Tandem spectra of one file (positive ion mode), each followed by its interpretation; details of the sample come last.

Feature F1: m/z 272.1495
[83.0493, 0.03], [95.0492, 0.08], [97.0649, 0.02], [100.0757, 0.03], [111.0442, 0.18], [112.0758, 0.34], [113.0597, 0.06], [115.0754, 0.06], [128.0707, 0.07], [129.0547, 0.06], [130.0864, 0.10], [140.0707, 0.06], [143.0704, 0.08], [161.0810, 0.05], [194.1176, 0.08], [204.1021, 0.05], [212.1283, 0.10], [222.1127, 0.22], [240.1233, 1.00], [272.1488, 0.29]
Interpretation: Ion formula C13H22NO5+; adduct and structure open. Estimated probability 1.00. RT 258 s.
Fragment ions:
- 272.1488 C13H22NO5+ precursor
- 240.1233 C12H18NO4+ (loss of CH4O)
- 222.1127 C12H16NO3+ (loss of CH6O2)
- 212.1283 C11H18NO3+ (loss of C2H4O2)
- 204.1021 C12H14NO2+ (loss of CH8O3)
- 194.1176 C11H16NO2+ (loss of C2H6O3)
- 161.0810 C7H13O4+
- 143.0704 C7H11O3+
- 140.0707 C7H10NO2+
- 130.0864 C6H12NO2+
- 129.0547 C6H9O3+
- 128.0707 C6H10NO2+
- 115.0754 C6H11O2+
- 113.0597 C6H9O2+
- 112.0758 C6H10NO+
- 111.0442 C6H7O2+
- 95.0492 C6H7O+

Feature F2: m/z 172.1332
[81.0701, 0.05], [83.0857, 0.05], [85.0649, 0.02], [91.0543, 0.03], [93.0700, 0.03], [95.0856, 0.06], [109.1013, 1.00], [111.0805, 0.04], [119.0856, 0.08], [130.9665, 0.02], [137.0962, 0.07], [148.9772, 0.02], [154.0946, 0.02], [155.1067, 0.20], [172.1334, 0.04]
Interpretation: Ion C9H18NO2+, likely [M+NH4]+ of C9H14O2; structure open. Estimated probability 0.83. RT 259 s.
Fragment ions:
- 172.1334 C9H18NO2+ precursor
- 155.1067 C9H15O2+ (loss of NH3)
- 137.0962 C9H13O+ (loss of H2O + NH3)
- 119.0856 C9H11+ (loss of 2 H2O + NH3)
- 111.0805 C7H11O+ (loss of C2H7NO)
- 109.1013 C8H13+ (loss of CH5NO2)
- 95.0856 C7H11+ (loss of C2H7NO2)
- 83.0857 C6H11+ (loss of C3H7NO2)
- 81.0701 C6H9+ (loss of C3H9NO2)

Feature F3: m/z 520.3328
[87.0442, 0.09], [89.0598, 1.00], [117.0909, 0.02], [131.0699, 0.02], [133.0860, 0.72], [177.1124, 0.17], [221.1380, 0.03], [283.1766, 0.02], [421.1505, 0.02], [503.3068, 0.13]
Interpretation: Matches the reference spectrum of undecaethylene glycol. Formula C22H46O12, ion [M+NH4]+, structure OCCOCCOCCOCCOCCOCCOCCOCCOCCOCCOCCO. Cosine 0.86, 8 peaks. RT 261 s.
Fragment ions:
- 503.3068 C22H47O12+ (loss of NH3)
- 221.1380 C10H21O5+
- 177.1124 C8H17O4+
- 133.0860 C6H13O3+
- 131.0699 C6H11O3+
- 89.0598 C4H9O2+
- 87.0442 C4H7O2+

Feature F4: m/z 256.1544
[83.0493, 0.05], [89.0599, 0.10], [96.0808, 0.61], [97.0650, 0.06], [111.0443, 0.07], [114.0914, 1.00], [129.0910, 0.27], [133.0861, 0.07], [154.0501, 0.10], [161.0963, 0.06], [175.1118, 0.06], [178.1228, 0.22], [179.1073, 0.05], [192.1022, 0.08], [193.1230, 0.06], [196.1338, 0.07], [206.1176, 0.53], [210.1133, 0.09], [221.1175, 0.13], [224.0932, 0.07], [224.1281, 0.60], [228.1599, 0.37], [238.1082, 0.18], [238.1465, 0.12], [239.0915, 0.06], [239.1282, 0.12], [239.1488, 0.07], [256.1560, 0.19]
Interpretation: Ion formula C13H22NO4+; adduct and structure open. Estimated probability 0.99. RT 261 s.
Fragment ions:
- 256.1560 C13H22NO4+ precursor
- 239.1282 C13H19O4+ (loss of NH3)
- 228.1599 C12H22NO3+ (loss of CO)
- 224.1281 C12H18NO3+ (loss of CH4O)
- 221.1175 C13H17O3+ (loss of H2O + NH3)
- 210.1133 C11H16NO3+ (loss of C2H6O)
- 206.1176 C12H16NO2+ (loss of CH6O2)
- 196.1338 C11H18NO2+ (loss of C2H4O2)
- 193.1230 C12H17O2+ (loss of CH5NO2)
- 192.1022 C11H14NO2+ (loss of C2H8O2)
- 179.1073 C11H15O2+ (loss of C2H7NO2)
- 178.1228 C11H16NO+ (loss of C2H6O3)
- 175.1118 C12H15O+ (loss of CH7NO3)
- 161.0963 C11H13O+ (loss of C2H9NO3)
- 154.0501 C7H8NO3+
- 133.0861 C6H13O3+
- 129.0910 C7H13O2+
- 114.0914 C6H12NO+
- 111.0443 C6H7O2+
- 97.0650 C6H9O+
- 96.0808 C6H10N+
- 89.0599 C4H9O2+
- 83.0493 C5H7O+

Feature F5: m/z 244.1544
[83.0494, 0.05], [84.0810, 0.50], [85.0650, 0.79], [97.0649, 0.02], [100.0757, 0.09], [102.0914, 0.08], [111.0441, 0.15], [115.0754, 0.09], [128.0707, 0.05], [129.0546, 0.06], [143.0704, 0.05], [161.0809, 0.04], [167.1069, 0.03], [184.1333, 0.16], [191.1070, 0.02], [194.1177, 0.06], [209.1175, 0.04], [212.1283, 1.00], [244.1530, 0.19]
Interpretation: Ion formula C12H22NO4+; adduct and structure open. Estimated probability 1.00. RT 262 s.
Fragment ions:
- 244.1530 C12H22NO4+ precursor
- 212.1283 C11H18NO3+ (loss of CH4O)
- 194.1177 C11H16NO2+ (loss of CH6O2)
- 184.1333 C10H18NO2+ (loss of C2H4O2)
- 143.0704 C7H11O3+
- 129.0546 C6H9O3+
- 128.0707 C6H10NO2+
- 115.0754 C6H11O2+
- 111.0441 C6H7O2+
- 102.0914 C5H12NO+
- 100.0757 C5H10NO+
- 85.0650 C5H9O+
- 84.0810 C5H10N+
- 83.0494 C5H7O+

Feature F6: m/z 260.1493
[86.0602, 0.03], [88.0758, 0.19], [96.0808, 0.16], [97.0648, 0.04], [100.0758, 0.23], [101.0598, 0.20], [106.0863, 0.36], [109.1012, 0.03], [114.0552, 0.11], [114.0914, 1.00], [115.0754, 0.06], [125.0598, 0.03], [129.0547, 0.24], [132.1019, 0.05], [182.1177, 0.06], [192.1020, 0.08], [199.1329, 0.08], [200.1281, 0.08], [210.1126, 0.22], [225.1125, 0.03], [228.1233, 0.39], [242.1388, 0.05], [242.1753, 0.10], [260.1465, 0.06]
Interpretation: Ion formula C12H22NO5+; adduct and structure open. Estimated probability 1.00. RT 262 s.
Fragment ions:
- 260.1465 C12H22NO5+ precursor
- 242.1388 C12H20NO4+ (loss of H2O)
- 228.1233 C11H18NO4+ (loss of CH4O)
- 210.1126 C11H16NO3+ (loss of CH6O2)
- 200.1281 C10H18NO3+ (loss of C2H4O2)
- 199.1329 C11H19O3+ (loss of CH3NO2)
- 192.1020 C11H14NO2+ (loss of CH8O3)
- 182.1177 C10H16NO2+ (loss of C2H6O3)
- 132.1019 C6H14NO2+
- 129.0547 C6H9O3+
- 115.0754 C6H11O2+
- 114.0914 C6H12NO+
- 114.0552 C5H8NO2+
- 106.0863 C4H12NO2+
- 101.0598 C5H9O2+
- 100.0758 C5H10NO+
- 97.0648 C6H9O+
- 96.0808 C6H10N+
- 88.0758 C4H10NO+

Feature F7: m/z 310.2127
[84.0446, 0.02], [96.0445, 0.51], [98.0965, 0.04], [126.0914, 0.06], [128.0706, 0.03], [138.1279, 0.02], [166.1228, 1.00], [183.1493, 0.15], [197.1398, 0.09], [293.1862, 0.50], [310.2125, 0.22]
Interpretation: Ion formula C16H28N3O3+; adduct and structure open. Estimated probability 0.99. RT 263 s.
Fragment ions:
- 310.2125 C16H28N3O3+ precursor
- 293.1862 C16H25N2O3+ (loss of NH3)
- 183.1493 C10H19N2O+
- 166.1228 C10H16NO+
- 126.0914 C7H12NO+
- 98.0965 C6H12N+
- 96.0445 C5H6NO+

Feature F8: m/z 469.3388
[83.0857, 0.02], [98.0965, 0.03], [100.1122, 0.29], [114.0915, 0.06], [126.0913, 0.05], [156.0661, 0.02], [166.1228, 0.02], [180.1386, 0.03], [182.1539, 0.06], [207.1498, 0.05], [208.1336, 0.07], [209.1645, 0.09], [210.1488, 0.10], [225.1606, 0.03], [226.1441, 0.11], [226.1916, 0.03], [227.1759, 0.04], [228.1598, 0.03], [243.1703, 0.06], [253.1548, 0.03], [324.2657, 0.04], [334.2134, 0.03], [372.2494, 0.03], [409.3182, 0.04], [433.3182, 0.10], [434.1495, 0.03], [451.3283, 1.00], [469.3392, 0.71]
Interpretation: Ion C24H45N4O5+, likely [M+H]+ of C24H44N4O5; structure open. Likely class: Lactams. Estimated probability 0.97. RT 263 s.
Fragment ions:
- 469.3392 C24H45N4O5+ precursor
- 451.3283 C24H43N4O4+ (loss of H2O)
- 433.3182 C24H41N4O3+ (loss of 2 H2O)
- 243.1703 C12H23N2O3+
- 227.1759 C12H23N2O2+
- 226.1441 C12H20NO3+
- 210.1488 C12H20NO2+
- 209.1645 C12H21N2O+
- 208.1336 C12H18NO2+
- 207.1498 C12H19N2O+
- 182.1539 C11H20NO+
- 126.0913 C7H12NO+
- 114.0915 C6H12NO+
- 100.1122 C6H14N+

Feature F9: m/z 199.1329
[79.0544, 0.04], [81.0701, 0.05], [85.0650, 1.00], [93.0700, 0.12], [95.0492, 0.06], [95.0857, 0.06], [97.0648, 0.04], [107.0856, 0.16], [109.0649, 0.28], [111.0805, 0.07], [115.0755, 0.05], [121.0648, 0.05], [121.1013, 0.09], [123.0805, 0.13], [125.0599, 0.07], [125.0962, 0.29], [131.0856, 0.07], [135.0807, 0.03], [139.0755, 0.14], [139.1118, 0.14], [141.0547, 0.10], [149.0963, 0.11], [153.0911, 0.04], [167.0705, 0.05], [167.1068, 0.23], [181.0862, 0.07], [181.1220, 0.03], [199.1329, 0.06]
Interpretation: Ion C11H19O3+, likely [M+H]+ of C11H18O3; structure open. Estimated probability 0.86. RT 264 s.
Fragment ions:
- 199.1329 C11H19O3+ precursor
- 167.1068 C10H15O2+ (loss of CH4O)
- 153.0911 C9H13O2+ (loss of C2H6O)
- 149.0963 C10H13O+ (loss of CH6O2)
- 141.0547 C7H9O3+ (loss of C4H10)
- 139.1118 C9H15O+ (loss of C2H4O2)
- 139.0755 C8H11O2+ (loss of C3H8O)
- 131.0856 C10H11+ (loss of CH8O3)
- 125.0962 C8H13O+ (loss of C3H6O2)
- 125.0599 C7H9O2+ (loss of C4H10O)
- 123.0805 C8H11O+ (loss of C3H8O2)
- 121.1013 C9H13+ (loss of C2H6O3)
- 121.0648 C8H9O+ (loss of C3H10O2)
- 115.0755 C6H11O2+ (loss of C5H8O)
- 111.0805 C7H11O+ (loss of C4H8O2)
- 109.0649 C7H9O+ (loss of C4H10O2)
- 107.0856 C8H11+ (loss of C3H8O3)
- 95.0857 C7H11+
- 95.0492 C6H7O+
- 93.0700 C7H9+
- 85.0650 C5H9O+
- 81.0701 C6H9+
- 79.0544 C6H7+

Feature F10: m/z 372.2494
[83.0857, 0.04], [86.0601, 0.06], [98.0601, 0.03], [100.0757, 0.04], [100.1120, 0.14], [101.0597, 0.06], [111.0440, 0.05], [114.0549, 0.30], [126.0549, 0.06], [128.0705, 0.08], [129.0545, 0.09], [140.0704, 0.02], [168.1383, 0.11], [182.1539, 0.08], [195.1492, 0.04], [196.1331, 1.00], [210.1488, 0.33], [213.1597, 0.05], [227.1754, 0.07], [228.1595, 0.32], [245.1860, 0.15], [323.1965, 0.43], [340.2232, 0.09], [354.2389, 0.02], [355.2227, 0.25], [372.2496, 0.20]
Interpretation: Ion C18H34N3O5+, likely [M+H]+ of C18H33N3O5; structure open. Estimated probability 0.92. RT 265 s.
Fragment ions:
- 372.2496 C18H34N3O5+ precursor
- 355.2227 C18H31N2O5+ (loss of NH3)
- 340.2232 C17H30N3O4+ (loss of CH4O)
- 323.1965 C17H27N2O4+ (loss of CH7NO)
- 245.1860 C12H25N2O3+
- 228.1595 C12H22NO3+
- 227.1754 C12H23N2O2+
- 213.1597 C11H21N2O2+
- 210.1488 C12H20NO2+
- 196.1331 C11H18NO2+
- 182.1539 C11H20NO+
- 168.1383 C10H18NO+
- 129.0545 C6H9O3+
- 128.0705 C6H10NO2+
- 126.0549 C6H8NO2+
- 114.0549 C5H8NO2+
- 111.0440 C6H7O2+
- 101.0597 C5H9O2+
- 100.1120 C6H14N+
- 86.0601 C4H8NO+

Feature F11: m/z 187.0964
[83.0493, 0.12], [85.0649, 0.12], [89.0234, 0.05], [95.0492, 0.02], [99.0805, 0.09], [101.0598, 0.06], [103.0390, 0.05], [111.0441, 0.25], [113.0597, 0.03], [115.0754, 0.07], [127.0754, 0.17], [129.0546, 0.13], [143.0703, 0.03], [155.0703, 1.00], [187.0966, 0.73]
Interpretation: Ion formula C9H15O4+; adduct and structure open. Estimated probability 0.99. RT 265 s.
Fragment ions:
- 187.0966 C9H15O4+ precursor
- 155.0703 C8H11O3+ (loss of CH4O)
- 129.0546 C6H9O3+ (loss of C3H6O)
- 127.0754 C7H11O2+ (loss of C2H4O2)
- 115.0754 C6H11O2+ (loss of C3H4O2)
- 111.0441 C6H7O2+ (loss of C3H8O2)
- 103.0390 C4H7O3+ (loss of C5H8O)
- 101.0598 C5H9O2+ (loss of C4H6O2)
- 99.0805 C6H11O+ (loss of C3H4O3)
- 89.0234 C3H5O3+ (loss of C6H10O)
- 85.0649 C5H9O+
- 83.0493 C5H7O+

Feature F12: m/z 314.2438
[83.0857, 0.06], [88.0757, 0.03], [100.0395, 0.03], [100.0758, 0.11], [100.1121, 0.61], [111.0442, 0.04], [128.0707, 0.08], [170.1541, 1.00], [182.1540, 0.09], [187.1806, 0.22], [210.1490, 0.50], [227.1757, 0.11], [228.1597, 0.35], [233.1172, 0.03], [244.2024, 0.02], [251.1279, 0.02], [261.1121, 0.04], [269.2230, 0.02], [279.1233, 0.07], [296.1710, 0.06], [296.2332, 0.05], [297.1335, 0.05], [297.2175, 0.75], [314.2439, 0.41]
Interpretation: Ion C16H32N3O3+, likely [M+H]+ of C16H31N3O3; structure open. Estimated probability 0.93. RT 266 s.
Fragment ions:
- 314.2439 C16H32N3O3+ precursor
- 297.2175 C16H29N2O3+ (loss of NH3)
- 296.2332 C16H30N3O2+ (loss of H2O)
- 228.1597 C12H22NO3+ (loss of C4H10N2)
- 227.1757 C12H23N2O2+ (loss of C4H9NO)
- 210.1490 C12H20NO2+
- 187.1806 C10H23N2O+
- 182.1540 C11H20NO+
- 170.1541 C10H20NO+
- 128.0707 C6H10NO2+
- 111.0442 C6H7O2+
- 100.1121 C6H14N+
- 100.0758 C5H10NO+
- 83.0857 C6H11+

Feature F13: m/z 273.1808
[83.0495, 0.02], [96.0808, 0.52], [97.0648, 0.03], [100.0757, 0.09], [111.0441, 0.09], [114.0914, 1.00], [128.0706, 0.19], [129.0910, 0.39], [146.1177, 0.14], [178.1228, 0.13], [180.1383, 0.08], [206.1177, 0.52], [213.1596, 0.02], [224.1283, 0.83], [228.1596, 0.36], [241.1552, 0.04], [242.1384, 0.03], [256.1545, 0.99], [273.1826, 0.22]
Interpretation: Ion C13H25N2O4+, likely [M+H]+ of C13H24N2O4; structure open. Estimated probability 0.97. RT 266 s.
Chance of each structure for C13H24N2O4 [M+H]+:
- COC(=O)CCCCCNC(=O)CCCCC(N)=O (in silico), p=0.19
- none of these, p=0.81
Fragment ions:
- 273.1826 C13H25N2O4+ precursor
- 256.1545 C13H22NO4+ (loss of NH3)
- 241.1552 C12H21N2O3+ (loss of CH4O)
- 228.1596 C12H22NO3+ (loss of CH3NO)
- 224.1283 C12H18NO3+ (loss of CH7NO)
- 206.1177 C12H16NO2+ (loss of CH9NO2)
- 180.1383 C11H18NO+ (loss of C2H7NO3)
- 178.1228 C11H16NO+ (loss of C2H9NO3)
- 146.1177 C7H16NO2+
- 129.0910 C7H13O2+
- 128.0706 C6H10NO2+
- 114.0914 C6H12NO+
- 111.0441 C6H7O2+
- 100.0757 C5H10NO+
- 96.0808 C6H10N+

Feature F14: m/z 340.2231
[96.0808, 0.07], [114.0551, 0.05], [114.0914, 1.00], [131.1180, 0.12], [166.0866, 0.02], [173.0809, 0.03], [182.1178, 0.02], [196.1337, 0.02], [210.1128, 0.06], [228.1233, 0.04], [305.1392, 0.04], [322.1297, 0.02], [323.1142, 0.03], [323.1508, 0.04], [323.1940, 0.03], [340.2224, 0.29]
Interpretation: Tentative composition C17H30N3O4+. Estimated probability 0.51. RT 267 s.
Fragment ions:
- 340.2224 C17H30N3O4+ precursor
- 210.1128 C11H16NO3+
- 131.1180 C6H15N2O+
- 114.0914 C6H12NO+
- 114.0551 C5H8NO2+
- 96.0808 C6H10N+

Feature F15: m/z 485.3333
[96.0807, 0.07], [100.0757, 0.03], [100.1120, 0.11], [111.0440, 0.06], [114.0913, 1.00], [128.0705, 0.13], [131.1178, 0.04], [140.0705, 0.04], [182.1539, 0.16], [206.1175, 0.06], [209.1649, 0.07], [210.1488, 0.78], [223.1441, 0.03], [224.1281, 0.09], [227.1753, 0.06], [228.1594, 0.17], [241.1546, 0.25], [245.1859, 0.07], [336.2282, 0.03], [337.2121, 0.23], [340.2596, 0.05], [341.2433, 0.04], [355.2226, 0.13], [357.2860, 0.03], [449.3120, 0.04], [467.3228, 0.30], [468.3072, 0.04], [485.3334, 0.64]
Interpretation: Ion C24H45N4O6+, likely [M+H]+ of C24H44N4O6; structure open. Estimated probability 0.99. RT 267 s.
Fragment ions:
- 485.3334 C24H45N4O6+ precursor
- 467.3228 C24H43N4O5+ (loss of H2O)
- 355.2226 C18H31N2O5+
- 340.2596 C18H34N3O3+
- 337.2121 C18H29N2O4+
- 245.1859 C12H25N2O3+
- 241.1546 C12H21N2O3+
- 228.1594 C12H22NO3+
- 227.1753 C12H23N2O2+
- 224.1281 C12H18NO3+
- 210.1488 C12H20NO2+
- 209.1649 C12H21N2O+
- 206.1175 C12H16NO2+
- 182.1539 C11H20NO+
- 140.0705 C7H10NO2+
- 131.1178 C6H15N2O+
- 128.0705 C6H10NO2+
- 114.0913 C6H12NO+
- 111.0440 C6H7O2+
- 100.1120 C6H14N+
- 96.0807 C6H10N+

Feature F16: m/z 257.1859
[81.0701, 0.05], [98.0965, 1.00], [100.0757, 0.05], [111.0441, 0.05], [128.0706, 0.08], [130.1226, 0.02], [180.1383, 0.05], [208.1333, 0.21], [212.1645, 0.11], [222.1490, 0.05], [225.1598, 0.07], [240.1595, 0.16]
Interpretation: Ion C13H25N2O3+, likely [M+H]+ of C13H24N2O3; structure open. Estimated probability 0.89. RT 268 s.
Fragment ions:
- 240.1595 C13H22NO3+ (loss of NH3)
- 225.1598 C12H21N2O2+ (loss of CH4O)
- 222.1490 C13H20NO2+ (loss of H2O + NH3)
- 212.1645 C12H22NO2+ (loss of CH3NO)
- 208.1333 C12H18NO2+ (loss of CH7NO)
- 180.1383 C11H18NO+ (loss of C2H7NO2)
- 128.0706 C6H10NO2+
- 111.0441 C6H7O2+
- 100.0757 C5H10NO+
- 98.0965 C6H12N+
- 81.0701 C6H9+

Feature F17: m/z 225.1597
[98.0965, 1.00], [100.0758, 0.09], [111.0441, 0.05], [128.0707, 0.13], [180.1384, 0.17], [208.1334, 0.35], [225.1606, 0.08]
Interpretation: Ion formula C12H21N2O2+; adduct and structure open. Estimated probability 0.99. RT 268 s.
Fragment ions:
- 225.1606 C12H21N2O2+ precursor
- 208.1334 C12H18NO2+ (loss of NH3)
- 180.1384 C11H18NO+ (loss of CH3NO)
- 128.0707 C6H10NO2+ (loss of C6H11N)
- 111.0441 C6H7O2+
- 100.0758 C5H10NO+
- 98.0965 C6H12N+

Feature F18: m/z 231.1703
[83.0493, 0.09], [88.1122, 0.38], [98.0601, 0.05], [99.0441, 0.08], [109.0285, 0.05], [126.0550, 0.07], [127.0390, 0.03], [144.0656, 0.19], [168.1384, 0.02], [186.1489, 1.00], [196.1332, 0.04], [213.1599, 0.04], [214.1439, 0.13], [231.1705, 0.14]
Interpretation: Ion formula C11H23N2O3+; adduct and structure open. Estimated probability 0.95. RT 268 s.
Fragment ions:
- 231.1705 C11H23N2O3+ precursor
- 214.1439 C11H20NO3+ (loss of NH3)
- 213.1599 C11H21N2O2+ (loss of H2O)
- 196.1332 C11H18NO2+ (loss of H2O + NH3)
- 186.1489 C10H20NO2+ (loss of CH3NO)
- 144.0656 C6H10NO3+ (loss of C5H13N)
- 126.0550 C6H8NO2+
- 109.0285 C6H5O2+
- 99.0441 C5H7O2+
- 98.0601 C5H8NO+
- 88.1122 C5H14N+
- 83.0493 C5H7O+

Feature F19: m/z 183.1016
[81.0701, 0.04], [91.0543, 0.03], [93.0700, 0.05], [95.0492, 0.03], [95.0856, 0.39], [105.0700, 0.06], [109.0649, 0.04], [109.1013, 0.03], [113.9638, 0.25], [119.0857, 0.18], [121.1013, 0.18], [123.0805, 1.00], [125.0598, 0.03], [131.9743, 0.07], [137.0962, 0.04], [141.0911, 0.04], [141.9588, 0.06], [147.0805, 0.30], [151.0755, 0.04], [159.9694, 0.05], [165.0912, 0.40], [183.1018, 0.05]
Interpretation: Ion formula C10H15O3+; adduct and structure open. Estimated probability 1.00. RT 269 s.
Fragment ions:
- 183.1018 C10H15O3+ precursor
- 165.0912 C10H13O2+ (loss of H2O)
- 147.0805 C10H11O+ (loss of 2 H2O)
- 123.0805 C8H11O+ (loss of C2H4O2)
- 121.1013 C9H13+ (loss of CH2O3)
- 119.0857 C9H11+ (loss of CH2O2 + H2O)
- 105.0700 C8H9+ (loss of C2H6O3)
- 95.0856 C7H11+ (loss of C3H4O3)
- 93.0700 C7H9+ (loss of C3H6O3)
- 81.0701 C6H9+

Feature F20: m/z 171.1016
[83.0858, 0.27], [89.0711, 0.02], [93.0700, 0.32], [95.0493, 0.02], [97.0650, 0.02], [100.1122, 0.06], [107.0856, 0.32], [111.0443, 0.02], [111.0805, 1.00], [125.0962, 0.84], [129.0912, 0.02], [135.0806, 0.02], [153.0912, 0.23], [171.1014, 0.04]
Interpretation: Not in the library, but it fragments like 3-phenyllactic acid (O=C(O)C(O)Cc1ccccc1) offset by +4.0313 = +H4. That gives C9H14O3 ([M+H]+). Probably four more hydrogens; the site is not known. The scaffold is a hypothesis. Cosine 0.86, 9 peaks. RT 269 s.
Fragment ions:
- 171.1014 C9H15O3+ precursor
- 153.0912 C9H13O2+ (loss of H2O)
- 135.0806 C9H11O+ (loss of 2 H2O)
- 125.0962 C8H13O+ (loss of CH2O2)
- 111.0805 C7H11O+ (loss of C2H4O2)
- 107.0856 C8H11+ (loss of CH2O2 + H2O)
- 93.0700 C7H9+ (loss of C2H6O3)
- 83.0858 C6H11+ (loss of C3H4O3)

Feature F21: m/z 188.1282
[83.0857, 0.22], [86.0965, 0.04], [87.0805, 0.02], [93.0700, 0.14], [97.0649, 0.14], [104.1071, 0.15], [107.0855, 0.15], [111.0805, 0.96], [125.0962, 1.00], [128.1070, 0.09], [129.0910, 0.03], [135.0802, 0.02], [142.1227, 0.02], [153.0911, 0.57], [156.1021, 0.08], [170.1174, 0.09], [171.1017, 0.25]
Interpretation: Ion formula C9H18NO3+; adduct and structure open. Likely class: Lactones. Estimated probability 1.00. RT 270 s.
Fragment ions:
- 171.1017 C9H15O3+ (loss of NH3)
- 170.1174 C9H16NO2+ (loss of H2O)
- 156.1021 C8H14NO2+ (loss of CH4O)
- 153.0911 C9H13O2+ (loss of H2O + NH3)
- 125.0962 C8H13O+ (loss of CH5NO2)
- 111.0805 C7H11O+ (loss of C2H7NO2)
- 107.0855 C8H11+ (loss of CH7NO3)
- 97.0649 C6H9O+ (loss of C3H9NO2)
- 93.0700 C7H9+ (loss of C2H9NO3)
- 83.0857 C6H11+

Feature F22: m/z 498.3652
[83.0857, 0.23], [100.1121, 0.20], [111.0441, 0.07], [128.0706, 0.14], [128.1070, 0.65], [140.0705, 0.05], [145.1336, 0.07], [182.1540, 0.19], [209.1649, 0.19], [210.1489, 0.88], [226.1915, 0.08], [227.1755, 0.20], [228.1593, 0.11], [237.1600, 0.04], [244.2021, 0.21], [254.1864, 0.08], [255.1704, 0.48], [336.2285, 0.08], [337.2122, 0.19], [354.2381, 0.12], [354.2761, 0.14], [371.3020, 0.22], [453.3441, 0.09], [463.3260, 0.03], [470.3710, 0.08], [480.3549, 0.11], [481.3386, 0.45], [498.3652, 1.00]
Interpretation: Ion C25H48N5O5+, likely [M+H]+ of C25H47N5O5; structure open. Estimated probability 0.98. RT 270 s.
Fragment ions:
- 498.3652 C25H48N5O5+ precursor
- 481.3386 C25H45N4O5+ (loss of NH3)
- 480.3549 C25H46N5O4+ (loss of H2O)
- 470.3710 C24H48N5O4+ (loss of CO)
- 453.3441 C24H45N4O4+ (loss of CH3NO)
- 371.3020 C19H39N4O3+
- 354.2761 C19H36N3O3+
- 354.2381 C18H32N3O4+
- 337.2122 C18H29N2O4+
- 336.2285 C18H30N3O3+
- 255.1704 C13H23N2O3+
- 254.1864 C13H24N3O2+
- 244.2021 C12H26N3O2+
- 237.1600 C13H21N2O2+
- 228.1593 C12H22NO3+
- 227.1755 C12H23N2O2+
- 226.1915 C12H24N3O+
- 210.1489 C12H20NO2+
- 209.1649 C12H21N2O+
- 182.1540 C11H20NO+
- 145.1336 C7H17N2O+
- 140.0705 C7H10NO2+
- 128.1070 C7H14NO+
- 128.0706 C6H10NO2+
- 111.0441 C6H7O2+
- 100.1121 C6H14N+
- 83.0857 C6H11+

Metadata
Source given for the study: environmental samples
Acquired on: Q Exactive
Setting: coral reef
Material: reef water dissolved organic matter
Project: Moorea2021 Diel PearlJam Recharge
Tags: Coral reefs, DOM
